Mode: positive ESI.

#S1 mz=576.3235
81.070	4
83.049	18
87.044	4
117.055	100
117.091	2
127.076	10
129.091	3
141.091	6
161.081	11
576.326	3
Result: Likely formula C24H46O14 ([M+NH4]+, ion C24H50NO14+). It comes off at 5.8 min.
Peaks: m/z 81.070 C6H9+; m/z 83.049 C5H7O+; m/z 117.055 C5H9O3+; m/z 127.076 C7H11O2+; m/z 141.091 C8H13O2+; m/z 161.081 C7H13O4+; m/z 576.326 C24H50NO14+ (precursor)
Ranked candidates for C24H46O14 [M+NH4]+: COC(=O)COCCOCCOCCOCCOCCOCCOCCOCCOCCOCC(=O)OC: 50%; O=C(O)CCOCCOCCOCCOCCOCCOCCOCCOCCOCCOCCC(=O)O: 17%; none of these: 33%

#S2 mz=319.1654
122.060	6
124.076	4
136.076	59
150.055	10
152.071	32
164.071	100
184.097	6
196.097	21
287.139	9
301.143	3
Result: Likely formula C17H22N2O4 ([M+H]+, ion C17H23N2O4+). It comes off at 5.9 min.
Peaks: m/z 122.060 C7H8NO+; m/z 124.076 C7H10NO+; m/z 136.076 C8H10NO+; m/z 150.055 C8H8NO2+; m/z 152.071 C8H10NO2+; m/z 164.071 C9H10NO2+; m/z 184.097 C9H14NO3+; m/z 196.097 C10H14NO3+; m/z 287.139 C16H19N2O3+ loss of CH4O

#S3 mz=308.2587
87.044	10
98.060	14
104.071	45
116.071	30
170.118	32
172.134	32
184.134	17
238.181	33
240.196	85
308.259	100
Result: The ion is C19H34NO2+. It comes off at 7.0 min.
Peaks: m/z 87.044 C4H7O2+; m/z 98.060 C5H8NO+; m/z 104.071 C4H10NO2+; m/z 116.071 C5H10NO2+; m/z 170.118 C9H16NO2+; m/z 172.134 C9H18NO2+; m/z 184.134 C10H18NO2+; m/z 238.181 C14H24NO2+ loss of C5H10; m/z 240.196 C14H26NO2+ loss of C5H8; m/z 308.259 C19H34NO2+ (precursor)

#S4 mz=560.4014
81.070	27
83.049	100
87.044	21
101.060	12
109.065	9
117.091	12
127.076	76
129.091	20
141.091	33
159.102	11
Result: Likely formula C26H54O11 ([M+NH4]+, ion C26H58NO11+). It comes off at 6.7 min.
Peaks: m/z 81.070 C6H9+; m/z 83.049 C5H7O+; m/z 87.044 C4H7O2+; m/z 101.060 C5H9O2+; m/z 109.065 C7H9O+; m/z 117.091 C6H13O2+; m/z 127.076 C7H11O2+; m/z 129.091 C7H13O2+; m/z 141.091 C8H13O2+; m/z 159.102 C8H15O3+

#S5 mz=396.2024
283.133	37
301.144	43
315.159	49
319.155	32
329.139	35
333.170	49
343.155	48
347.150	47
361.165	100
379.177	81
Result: Likely formula C20H26O7 ([M+NH4]+, ion C20H30NO7+). It comes off at 7.1 min.
Peaks: m/z 283.133 C18H19O3+; m/z 301.144 C18H21O4+ loss of C2H9NO3; m/z 315.159 C19H23O4+ loss of CH7NO3; m/z 319.155 C18H23O5+ loss of C2H7NO2; m/z 329.139 C19H21O5+ loss of CH9NO2; m/z 333.170 C19H25O5+ loss of CH5NO2; m/z 343.155 C20H23O5+ loss of 2 H2O + NH3; m/z 347.150 C19H23O6+ loss of CH7NO; m/z 361.165 C20H25O6+ loss of H2O + NH3

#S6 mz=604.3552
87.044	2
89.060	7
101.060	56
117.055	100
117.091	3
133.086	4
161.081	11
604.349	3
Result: Likely formula C26H50O14 ([M+NH4]+, ion C26H54NO14+). It comes off at 6.5 min.
Peaks: m/z 89.060 C4H9O2+; m/z 101.060 C5H9O2+; m/z 117.055 C5H9O3+; m/z 161.081 C7H13O4+; m/z 604.349 C26H54NO14+ (precursor)
Ranked candidates for C26H50O14 [M+NH4]+: COC(=O)CCOCCOCCOCCOCCOCCOCCOCCOCCOCCOCCC(=O)OC: 12%; CCOC(=O)CCOCCOCCOCCOCCOCCOCCOCCOCCOCCOCC(=O)OC: 9%; COC(=O)COCCOCCOCCOCCOCCOCCOCCOCCOCCOCCOCC1CO1 (in silico): 3%; none of these: 76%

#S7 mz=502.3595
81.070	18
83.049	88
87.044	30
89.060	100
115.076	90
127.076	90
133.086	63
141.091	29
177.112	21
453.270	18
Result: Likely formula C23H48O10 ([M+NH4]+, ion C23H52NO10+). It comes off at 6.0 min.
Peaks: m/z 81.070 C6H9+; m/z 83.049 C5H7O+; m/z 87.044 C4H7O2+; m/z 89.060 C4H9O2+; m/z 115.076 C6H11O2+; m/z 127.076 C7H11O2+; m/z 133.086 C6H13O3+; m/z 141.091 C8H13O2+; m/z 177.112 C8H17O4+

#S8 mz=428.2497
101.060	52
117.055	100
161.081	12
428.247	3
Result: Likely formula C18H34O10 ([M+NH4]+, ion C18H38NO10+). It comes off at 6.0 min.
Peaks: m/z 101.060 C5H9O2+; m/z 117.055 C5H9O3+; m/z 161.081 C7H13O4+; m/z 428.247 C18H38NO10+ (precursor)
Ranked candidates for C18H34O10 [M+NH4]+: COC(=O)COCCOCCOCCOCCOCCOCCOCC(C)=O (in silico): 7%; CCOC(=O)CCOCCOCCOCCOCCOCCOCC(=O)OC: 6%; none of these: 87%

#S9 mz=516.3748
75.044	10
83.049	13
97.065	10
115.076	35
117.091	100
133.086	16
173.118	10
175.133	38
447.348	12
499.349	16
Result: Likely formula C24H50O10 ([M+NH4]+, ion C24H54NO10+). It comes off at 6.7 min.
Peaks: m/z 75.044 C3H7O2+; m/z 83.049 C5H7O+; m/z 97.065 C6H9O+; m/z 115.076 C6H11O2+; m/z 117.091 C6H13O2+; m/z 133.086 C6H13O3+; m/z 173.118 C9H17O3+; m/z 175.133 C9H19O3+; m/z 499.349 C24H51O10+ loss of NH3

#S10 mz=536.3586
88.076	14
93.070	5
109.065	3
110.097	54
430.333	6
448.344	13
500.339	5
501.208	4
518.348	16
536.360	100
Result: The ion is C30H50NO7+. It comes off at 7.4 min.
Peaks: m/z 88.076 C4H10NO+; m/z 93.070 C7H9+; m/z 109.065 C7H9O+; m/z 110.097 C7H12N+; m/z 430.333 C27H44NO3+; m/z 448.344 C27H46NO4+ loss of C3H4O3; m/z 500.339 C30H46NO5+ loss of 2 H2O; m/z 518.348 C30H48NO6+ loss of H2O; m/z 536.360 C30H50NO7+ (precursor)

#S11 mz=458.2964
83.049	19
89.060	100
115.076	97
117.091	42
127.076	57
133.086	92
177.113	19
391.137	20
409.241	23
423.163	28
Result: Likely formula C20H40O10 ([M+NH4]+, ion C20H44NO10+). It comes off at 5.9 min.
Peaks: m/z 83.049 C5H7O+; m/z 89.060 C4H9O2+; m/z 115.076 C6H11O2+; m/z 117.091 C6H13O2+; m/z 127.076 C7H11O2+; m/z 133.086 C6H13O3+; m/z 177.113 C8H17O4+

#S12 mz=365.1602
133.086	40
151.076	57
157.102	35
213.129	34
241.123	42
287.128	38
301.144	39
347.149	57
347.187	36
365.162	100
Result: The ion is C19H25O7+. It comes off at 6.5 min.
Peaks: m/z 133.086 C6H13O3+; m/z 151.076 C9H11O2+; m/z 157.102 C12H13+; m/z 241.123 C16H17O2+; m/z 287.128 C17H19O4+ loss of C2H6O3; m/z 301.144 C18H21O4+ loss of CH2O2 + H2O; m/z 347.149 C19H23O6+ loss of H2O; m/z 365.162 C19H25O7+ (precursor)

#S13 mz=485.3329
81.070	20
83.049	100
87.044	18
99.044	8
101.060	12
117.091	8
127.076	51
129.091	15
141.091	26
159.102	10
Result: Likely formula C23H48O10 ([M+H]+, ion C23H49O10+). It comes off at 6.1 min.
Peaks: m/z 81.070 C6H9+; m/z 83.049 C5H7O+; m/z 87.044 C4H7O2+; m/z 99.044 C5H7O2+; m/z 101.060 C5H9O2+; m/z 117.091 C6H13O2+; m/z 127.076 C7H11O2+; m/z 129.091 C7H13O2+; m/z 141.091 C8H13O2+; m/z 159.102 C8H15O3+

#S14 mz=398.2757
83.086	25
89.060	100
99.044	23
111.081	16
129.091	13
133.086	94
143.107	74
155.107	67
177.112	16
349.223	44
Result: Likely formula C18H36O8 ([M+NH4]+, ion C18H40NO8+). It comes off at 7.2 min.
Peaks: m/z 83.086 C6H11+; m/z 89.060 C4H9O2+; m/z 99.044 C5H7O2+; m/z 111.081 C7H11O+; m/z 129.091 C7H13O2+; m/z 133.086 C6H13O3+; m/z 143.107 C8H15O2+; m/z 155.107 C9H15O2+; m/z 177.112 C8H17O4+; m/z 349.223 C17H33O7+ loss of CH7NO

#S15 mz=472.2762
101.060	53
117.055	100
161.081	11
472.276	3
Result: Likely formula C20H38O11 ([M+NH4]+, ion C20H42NO11+). It comes off at 6.1 min.
Peaks: m/z 101.060 C5H9O2+; m/z 117.055 C5H9O3+; m/z 161.081 C7H13O4+; m/z 472.276 C20H42NO11+ (precursor)
Ranked candidates for C20H38O11 [M+NH4]+: CCOC(=O)CCOCCOCCOCCOCCOCCOCCOCC(=O)OC: 12%; COC(=O)COCCOCCOCCOCCOCCOCCOCCOCC(C)=O (in silico): 5%; COC(=O)CCCOCCOCCOCCOCCOCCOCCOCC(=O)OC (in silico): 3%; none of these: 80%

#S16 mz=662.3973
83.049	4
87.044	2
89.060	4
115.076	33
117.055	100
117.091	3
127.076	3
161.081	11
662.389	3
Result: Likely formula C29H56O15 ([M+NH4]+, ion C29H60NO15+). It comes off at 7.3 min.
Peaks: m/z 115.076 C6H11O2+; m/z 117.055 C5H9O3+; m/z 161.081 C7H13O4+
Ranked candidates for C29H56O15 [M+NH4]+: C=COCCOCCOCCOCCOCCOCCOCCOCCOCCOCCOCCOCCOCC(=O)OC: 37%; C=COCCOCCOCCOCCOCCOCCOCCOCCOCCOCCOCCOCCOCCC(=O)O: 12%; none of these: 51%

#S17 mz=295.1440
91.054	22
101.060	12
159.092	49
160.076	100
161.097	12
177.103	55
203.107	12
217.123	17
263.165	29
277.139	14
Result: Likely formula C18H18N2O2 ([M+H]+, ion C18H19N2O2+). It comes off at 6.7 min.
Peaks: m/z 91.054 C7H7+; m/z 101.060 C5H9O2+; m/z 159.092 C10H11N2+; m/z 160.076 C10H10NO+; m/z 177.103 C10H13N2O+; m/z 203.107 C13H15O2+ loss of C5H4N2; m/z 217.123 C14H17O2+ loss of C4H2N2
Ranked candidates for C18H18N2O2 [M+H]+: O=C(Cc1ccccc1)NCCc1c[nH]c2ccc(O)cc12 (in silico): 6%; N-[2-(2-oxo-1,3-dihydroindol-3-yl)ethyl]-2-phenylacetamide, O=C(Cc1ccccc1)NCCC1C(=O)Nc2ccccc21: 4%; none of these: 90%

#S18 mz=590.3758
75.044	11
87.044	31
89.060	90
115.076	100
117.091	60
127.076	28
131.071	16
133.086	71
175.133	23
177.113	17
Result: Likely formula C26H52O13 ([M+NH4]+, ion C26H56NO13+). It comes off at 6.3 min.
Peaks: m/z 75.044 C3H7O2+; m/z 87.044 C4H7O2+; m/z 89.060 C4H9O2+; m/z 115.076 C6H11O2+; m/z 117.091 C6H13O2+; m/z 127.076 C7H11O2+; m/z 131.071 C6H11O3+; m/z 133.086 C6H13O3+; m/z 175.133 C9H19O3+; m/z 177.113 C8H17O4+
Ranked candidates for C26H52O13 [M+NH4]+: C=COCCOCCOCCOCCOCCOCCOCCOCCOCCOCCOCCOCCO: 25%; C=CCOCC(O)COCCOCCOCCOCCOCCOCCOCCOCCOCCOCCO: 4%; none of these: 71%

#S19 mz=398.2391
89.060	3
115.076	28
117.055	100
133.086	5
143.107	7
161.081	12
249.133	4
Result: Likely formula C17H32O9 ([M+NH4]+, ion C17H36NO9+). Class: Carboxylic acids and derivatives. It comes off at 6.7 min.
Peaks: m/z 115.076 C6H11O2+; m/z 117.055 C5H9O3+; m/z 133.086 C6H13O3+; m/z 143.107 C8H15O2+; m/z 161.081 C7H13O4+
Ranked candidates for C17H32O9 [M+NH4]+: C=COCCOCCOCCOCCOCCOCCOCC(=O)OC: 44%; C=COCCOCCOCCOCCOCCOCCOCCC(=O)O: 5%; CCCC(=O)OCCOCCOCCOCCOCCOCC(=O)OC: 3%; none of these: 48%

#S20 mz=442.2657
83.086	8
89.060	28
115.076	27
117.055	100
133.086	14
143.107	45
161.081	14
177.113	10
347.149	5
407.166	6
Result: Likely formula C19H36O10 ([M+NH4]+, ion C19H40NO10+). It comes off at 6.8 min.
Peaks: m/z 83.086 C6H11+; m/z 89.060 C4H9O2+; m/z 115.076 C6H11O2+; m/z 117.055 C5H9O3+; m/z 133.086 C6H13O3+; m/z 143.107 C8H15O2+; m/z 161.081 C7H13O4+; m/z 177.113 C8H17O4+

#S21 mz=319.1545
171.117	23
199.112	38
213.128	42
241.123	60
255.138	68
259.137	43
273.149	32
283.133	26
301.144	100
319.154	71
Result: The ion is C18H23O5+. It comes off at 7.0 min.
Peaks: m/z 171.117 C13H15+; m/z 199.112 C14H15O+; m/z 213.128 C15H17O+; m/z 241.123 C16H17O2+ loss of C2H6O3; m/z 255.138 C17H19O2+ loss of CH2O2 + H2O; m/z 273.149 C17H21O3+ loss of CH2O2; m/z 283.133 C18H19O3+ loss of 2 H2O; m/z 301.144 C18H21O4+ loss of H2O; m/z 319.154 C18H23O5+ (precursor)

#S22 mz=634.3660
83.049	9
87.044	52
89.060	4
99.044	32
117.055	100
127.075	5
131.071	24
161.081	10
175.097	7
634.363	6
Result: Likely formula C27H52O15 ([M+NH4]+, ion C27H56NO15+). It comes off at 6.2 min.
Peaks: m/z 83.049 C5H7O+; m/z 87.044 C4H7O2+; m/z 89.060 C4H9O2+; m/z 99.044 C5H7O2+; m/z 117.055 C5H9O3+; m/z 127.075 C7H11O2+; m/z 131.071 C6H11O3+; m/z 161.081 C7H13O4+; m/z 175.097 C8H15O4+; m/z 634.363 C27H56NO15+ (precursor)
Ranked candidates for C27H52O15 [M+NH4]+: COC(=O)CCOCCOCCOCCOCCOCCOCCOCCOCCOCCOCCOCCC(=O)O: 23%; COC(=O)CCOCCOCCOCCOCCOCCOCCOCCOCCOCCOCCOCC(=O)OC: 20%; CC(=O)OCCOCCOCCOCCOCCOCCOCCOCCOCCOCCOCCOCCC(=O)O: 6%; none of these: 51%

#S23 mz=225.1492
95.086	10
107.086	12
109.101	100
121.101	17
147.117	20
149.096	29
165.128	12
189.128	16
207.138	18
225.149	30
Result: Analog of 7-methylidene-10-oxo-4-propan-2-ylundec-5-enoic acid (C=C(C=CC(CCC(=O)O)C(C)C)CCC(C)=O); mass difference -28.0313, -C2H4. (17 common, 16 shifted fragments) That gives C13H20O3 ([M+H]+). The formula is firmer than the structure. It comes off at 7.1 min.
Peaks: m/z 95.086 C7H11+; m/z 107.086 C8H11+; m/z 109.101 C8H13+; m/z 121.101 C9H13+; m/z 147.117 C11H15+ loss of C2H6O3; m/z 149.096 C10H13O+ loss of C3H8O2; m/z 165.128 C11H17O+ loss of C2H4O2; m/z 189.128 C13H17O+ loss of 2 H2O; m/z 207.138 C13H19O2+ loss of H2O; m/z 225.149 C13H21O3+ (precursor)

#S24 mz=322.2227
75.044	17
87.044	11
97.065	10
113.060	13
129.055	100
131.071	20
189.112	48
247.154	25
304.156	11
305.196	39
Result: Likely formula C15H28O6 ([M+NH4]+, ion C15H32NO6+). It comes off at 6.0 min.
Peaks: m/z 75.044 C3H7O2+; m/z 87.044 C4H7O2+; m/z 97.065 C6H9O+; m/z 113.060 C6H9O2+; m/z 129.055 C6H9O3+; m/z 131.071 C6H11O3+; m/z 189.112 C9H17O4+; m/z 247.154 C12H23O5+ loss of C3H9NO; m/z 305.196 C15H29O6+ loss of NH3

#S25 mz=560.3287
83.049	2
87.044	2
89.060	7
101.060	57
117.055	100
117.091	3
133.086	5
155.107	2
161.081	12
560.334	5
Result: Likely formula C24H46O13 ([M+NH4]+, ion C24H50NO13+). It comes off at 6.4 min.
Peaks: m/z 89.060 C4H9O2+; m/z 101.060 C5H9O2+; m/z 117.055 C5H9O3+; m/z 133.086 C6H13O3+; m/z 161.081 C7H13O4+; m/z 560.334 C24H50NO13+ (precursor)
Ranked candidates for C24H46O13 [M+NH4]+: CCOC(=O)CCOCCOCCOCCOCCOCCOCCOCCOCCOCC(=O)OC: 10%; COC(=O)CCCOCCOCCOCCOCCOCCOCCOCCOCCOCC(=O)OC (in silico): 4%; COC(=O)COCCOCCOCCOCCOCCOCCOCCOCCOCCOCC(C)=O (in silico): 3%; none of these: 83%

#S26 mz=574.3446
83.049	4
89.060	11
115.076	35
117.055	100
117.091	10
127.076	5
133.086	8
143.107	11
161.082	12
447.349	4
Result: Likely formula C25H48O13 ([M+NH4]+, ion C25H52NO13+). It comes off at 7.1 min.
Peaks: m/z 83.049 C5H7O+; m/z 89.060 C4H9O2+; m/z 115.076 C6H11O2+; m/z 117.055 C5H9O3+; m/z 117.091 C6H13O2+; m/z 127.076 C7H11O2+; m/z 133.086 C6H13O3+; m/z 143.107 C8H15O2+; m/z 161.082 C7H13O4+
Ranked candidates: C=COCCOCCOCCOCCOCCOCCOCCOCCOCCOCCOCC(=O)OC as [M+NH4]+: 42%; CCCC(=O)OCCOCCOCCOCCOCCOCCOCCOCCOCCOCC(=O)OC as [M+NH4]+: 8%; C=COCCOCCOCCOCCOCCOCCOCCOCCOCCOCCOCCC(=O)O as [M+NH4]+: 8%; COC(=O)COCCOCCOCCOCCOCCOCCOCCOCCOCC(=O)OC(C)(C)C as [M+NH4]+: 4%; COC(=O)COCCOCCOCCOCCOCCOCCOCCOCCOCCOCCOCCN as [M+H]+: 4%; none of these: 34%

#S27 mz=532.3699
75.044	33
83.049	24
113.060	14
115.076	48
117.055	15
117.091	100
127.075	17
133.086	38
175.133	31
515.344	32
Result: Likely formula C24H50O11 ([M+NH4]+, ion C24H54NO11+). It comes off at 5.8 min.
Peaks: m/z 75.044 C3H7O2+; m/z 83.049 C5H7O+; m/z 113.060 C6H9O2+; m/z 115.076 C6H11O2+; m/z 117.055 C5H9O3+; m/z 117.091 C6H13O2+; m/z 127.075 C7H11O2+; m/z 133.086 C6H13O3+; m/z 175.133 C9H19O3+; m/z 515.344 C24H51O11+ loss of NH3

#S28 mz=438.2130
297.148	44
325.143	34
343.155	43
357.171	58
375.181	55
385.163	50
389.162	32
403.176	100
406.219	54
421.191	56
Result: Likely formula C22H28O8 ([M+NH4]+, ion C22H32NO8+). It comes off at 6.6 min.
Peaks: m/z 297.148 C19H21O3+; m/z 325.143 C20H21O4+; m/z 343.155 C20H23O5+ loss of C2H9NO3; m/z 357.171 C21H25O5+ loss of CH7NO3; m/z 375.181 C21H27O6+ loss of CH5NO2; m/z 403.176 C22H27O7+ loss of H2O + NH3

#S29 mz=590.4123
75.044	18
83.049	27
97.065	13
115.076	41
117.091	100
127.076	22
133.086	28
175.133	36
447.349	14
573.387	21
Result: Likely formula C27H56O12 ([M+NH4]+, ion C27H60NO12+). It comes off at 6.4 min.
Peaks: m/z 75.044 C3H7O2+; m/z 83.049 C5H7O+; m/z 97.065 C6H9O+; m/z 115.076 C6H11O2+; m/z 117.091 C6H13O2+; m/z 127.076 C7H11O2+; m/z 133.086 C6H13O3+; m/z 175.133 C9H19O3+; m/z 573.387 C27H57O12+ loss of NH3

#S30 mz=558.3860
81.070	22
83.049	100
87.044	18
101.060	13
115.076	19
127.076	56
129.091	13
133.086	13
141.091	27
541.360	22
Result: Likely formula C26H52O11 ([M+NH4]+, ion C26H56NO11+). It comes off at 7.0 min.
Peaks: m/z 81.070 C6H9+; m/z 83.049 C5H7O+; m/z 87.044 C4H7O2+; m/z 101.060 C5H9O2+; m/z 115.076 C6H11O2+; m/z 127.076 C7H11O2+; m/z 129.091 C7H13O2+; m/z 133.086 C6H13O3+; m/z 141.091 C8H13O2+; m/z 541.360 C26H53O11+ loss of NH3

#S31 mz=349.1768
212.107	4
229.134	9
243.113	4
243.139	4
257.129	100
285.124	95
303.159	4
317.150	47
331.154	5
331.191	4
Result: Likely formula C18H24N2O5 ([M+H]+, ion C18H25N2O5+). It comes off at 7.0 min.
Peaks: m/z 229.134 C14H17N2O+; m/z 243.113 C14H15N2O2+; m/z 257.129 C15H17N2O2+ loss of C3H8O3; m/z 285.124 C16H17N2O3+ loss of C2H8O2; m/z 317.150 C17H21N2O4+ loss of CH4O

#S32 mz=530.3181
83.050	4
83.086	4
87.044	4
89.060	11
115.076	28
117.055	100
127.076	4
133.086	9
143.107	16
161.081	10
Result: Likely formula C23H44O12 ([M+NH4]+, ion C23H48NO12+). It comes off at 7.0 min.
Peaks: m/z 89.060 C4H9O2+; m/z 115.076 C6H11O2+; m/z 117.055 C5H9O3+; m/z 127.076 C7H11O2+; m/z 133.086 C6H13O3+; m/z 143.107 C8H15O2+; m/z 161.081 C7H13O4+
Ranked candidates: C=COCCOCCOCCOCCOCCOCCOCCOCCOCCOCC(=O)OC as [M+NH4]+: 39%; COC(=O)COCCOCCOCCOCCOCCOCCOCCOCCOCCOCCN as [M+H]+: 3%; COC(=O)COCCOCCOCCOCCOCCOCCOCCOCC(=O)OC(C)(C)C as [M+NH4]+: 3%; none of these: 55%

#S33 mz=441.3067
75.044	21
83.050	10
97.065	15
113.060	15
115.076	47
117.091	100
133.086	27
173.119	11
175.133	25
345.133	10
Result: Likely formula C21H44O9 ([M+H]+, ion C21H45O9+). It comes off at 6.1 min.
Peaks: m/z 75.044 C3H7O2+; m/z 83.050 C5H7O+; m/z 97.065 C6H9O+; m/z 113.060 C6H9O2+; m/z 115.076 C6H11O2+; m/z 117.091 C6H13O2+; m/z 133.086 C6H13O3+; m/z 175.133 C9H19O3+

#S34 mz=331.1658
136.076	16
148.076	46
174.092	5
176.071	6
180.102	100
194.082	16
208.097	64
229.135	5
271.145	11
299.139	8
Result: The ion is C18H23N2O4+. It comes off at 6.9 min.
Peaks: m/z 136.076 C8H10NO+; m/z 148.076 C9H10NO+; m/z 174.092 C11H12NO+; m/z 176.071 C10H10NO2+; m/z 180.102 C10H14NO2+; m/z 194.082 C10H12NO3+; m/z 208.097 C11H14NO3+; m/z 271.145 C16H19N2O2+ loss of C2H4O2; m/z 299.139 C17H19N2O3+ loss of CH4O

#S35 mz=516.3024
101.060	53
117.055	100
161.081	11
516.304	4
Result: Likely formula C22H42O12 ([M+NH4]+, ion C22H46NO12+). Class: Carboxylic acids and derivatives. It comes off at 6.2 min.
Peaks: m/z 101.060 C5H9O2+; m/z 117.055 C5H9O3+; m/z 161.081 C7H13O4+; m/z 516.304 C22H46NO12+ (precursor)
Ranked candidates for C22H42O12 [M+NH4]+: CCOC(=O)CCOCCOCCOCCOCCOCCOCCOCCOCC(=O)OC: 6%; COC(=O)COCCOCCOCCOCCOCCOCCOCCOCCOCC(C)=O (in silico): 5%; COC(=O)CCCOCCOCCOCCOCCOCCOCCOCCOCC(=O)OC (in silico): 3%; none of these: 86%

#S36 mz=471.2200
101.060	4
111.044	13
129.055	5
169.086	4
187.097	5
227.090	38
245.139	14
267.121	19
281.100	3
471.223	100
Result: Likely formula C21H36O10 ([M+Na]+, ion C21H36NaO10+). It comes off at 7.2 min.
Peaks: m/z 101.060 C5H9O2+; m/z 111.044 C6H7O2+; m/z 129.055 C6H9O3+; m/z 169.086 C9H13O3+; m/z 187.097 C9H15O4+; m/z 227.090 C9H16NaO5+; m/z 245.139 C12H21O5+; m/z 267.121 C12H20NaO5+; m/z 281.100 C12H18NaO6+; m/z 471.223 C21H36NaO10+ (precursor)

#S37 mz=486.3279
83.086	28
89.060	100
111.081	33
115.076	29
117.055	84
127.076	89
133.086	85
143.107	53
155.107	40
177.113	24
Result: Likely formula C22H44O10 ([M+NH4]+, ion C22H48NO10+). It comes off at 7.1 min.
Peaks: m/z 83.086 C6H11+; m/z 89.060 C4H9O2+; m/z 111.081 C7H11O+; m/z 115.076 C6H11O2+; m/z 117.055 C5H9O3+; m/z 127.076 C7H11O2+; m/z 133.086 C6H13O3+; m/z 143.107 C8H15O2+; m/z 155.107 C9H15O2+; m/z 177.113 C8H17O4+

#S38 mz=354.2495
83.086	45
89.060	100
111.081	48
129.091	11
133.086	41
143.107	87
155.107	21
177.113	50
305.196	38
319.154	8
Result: Likely formula C16H32O7 ([M+NH4]+, ion C16H36NO7+). It comes off at 6.7 min.
Peaks: m/z 83.086 C6H11+; m/z 89.060 C4H9O2+; m/z 111.081 C7H11O+; m/z 129.091 C7H13O2+; m/z 133.086 C6H13O3+; m/z 143.107 C8H15O2+; m/z 155.107 C9H15O2+; m/z 177.113 C8H17O4+; m/z 305.196 C15H29O6+ loss of CH7NO

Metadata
Source given for the study: environmental samples
Instrument: Q Exactive
Sample: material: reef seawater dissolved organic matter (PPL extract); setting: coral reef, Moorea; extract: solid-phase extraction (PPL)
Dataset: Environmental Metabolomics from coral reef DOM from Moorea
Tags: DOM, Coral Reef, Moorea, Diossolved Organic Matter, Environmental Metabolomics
